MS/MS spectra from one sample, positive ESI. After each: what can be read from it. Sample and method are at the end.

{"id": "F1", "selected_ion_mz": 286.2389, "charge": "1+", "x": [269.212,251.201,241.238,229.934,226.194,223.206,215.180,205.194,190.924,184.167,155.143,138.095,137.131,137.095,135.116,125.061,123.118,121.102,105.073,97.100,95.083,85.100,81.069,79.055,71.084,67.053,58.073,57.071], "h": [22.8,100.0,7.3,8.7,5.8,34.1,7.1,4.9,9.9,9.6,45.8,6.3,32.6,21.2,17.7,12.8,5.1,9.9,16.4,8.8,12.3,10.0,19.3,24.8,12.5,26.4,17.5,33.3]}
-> C16H32NO3+; most likely C16H28O3 as [M+NH4]+. No structure assigned. Confidence 0.90. Observed at 939 s.
Annotated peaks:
  57.071 C4H9+
  67.053 C5H7+
  79.055 C6H7+
  81.069 C6H9+
  85.100 C6H13+
  97.100 C7H13+ (loss of C9H19NO3)
  121.102 C9H13+ (loss of C7H19NO3)
  125.061 C7H9O2+ (loss of C9H23NO)
  135.116 C10H15+ (loss of C6H17NO3)
  137.095 C9H13O+ (loss of C7H19NO2)
  137.131 C10H17+ (loss of C6H15NO3)
  155.143 C10H19O+ (loss of C6H13NO2)
  205.194 C15H25+ (loss of CH7NO3)
  215.180 C16H23+ (loss of H9NO3)
  223.206 C15H27O+ (loss of CH5NO2)
  251.201 C16H27O2+ (loss of H2O + NH3)
  269.212 C16H29O3+ (loss of NH3)

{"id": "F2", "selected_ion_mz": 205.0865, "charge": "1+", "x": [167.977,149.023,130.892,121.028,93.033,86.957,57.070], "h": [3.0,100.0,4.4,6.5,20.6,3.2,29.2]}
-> The ion is C12H13O3+. Likely class: Benzene and substituted derivatives. Confidence 1.00. Observed at 940 s.
Annotated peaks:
  57.070 C4H9+ (loss of C8H4O3)
  93.033 C6H5O+ (loss of C6H8O2)
  121.028 C7H5O2+ (loss of C5H8O)
  149.023 C8H5O3+ (loss of C4H8)

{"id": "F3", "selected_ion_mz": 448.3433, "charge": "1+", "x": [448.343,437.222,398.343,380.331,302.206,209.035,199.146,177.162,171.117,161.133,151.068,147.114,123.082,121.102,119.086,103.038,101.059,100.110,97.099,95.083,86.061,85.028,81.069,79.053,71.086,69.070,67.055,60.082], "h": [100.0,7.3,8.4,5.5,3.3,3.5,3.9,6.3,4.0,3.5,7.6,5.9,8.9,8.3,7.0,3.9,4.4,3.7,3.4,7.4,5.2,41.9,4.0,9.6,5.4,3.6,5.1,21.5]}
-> The ion is C27H46NO4+. Confidence 0.96. Observed at 951 s.
Annotated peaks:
  60.082 C3H10N+
  67.055 C5H7+
  69.070 C5H9+
  71.086 C5H11+
  79.053 C6H7+
  81.069 C6H9+
  85.028 C4H5O2+
  101.059 C5H9O2+
  103.038 C4H7O3+
  119.086 C9H11+
  121.102 C9H13+
  161.133 C12H17+
  171.117 C13H15+
  177.162 C13H21+
  448.343 precursor

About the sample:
MS platform: 6545 Q-TOF LC/MS
Run type: pooled QC
Dataset: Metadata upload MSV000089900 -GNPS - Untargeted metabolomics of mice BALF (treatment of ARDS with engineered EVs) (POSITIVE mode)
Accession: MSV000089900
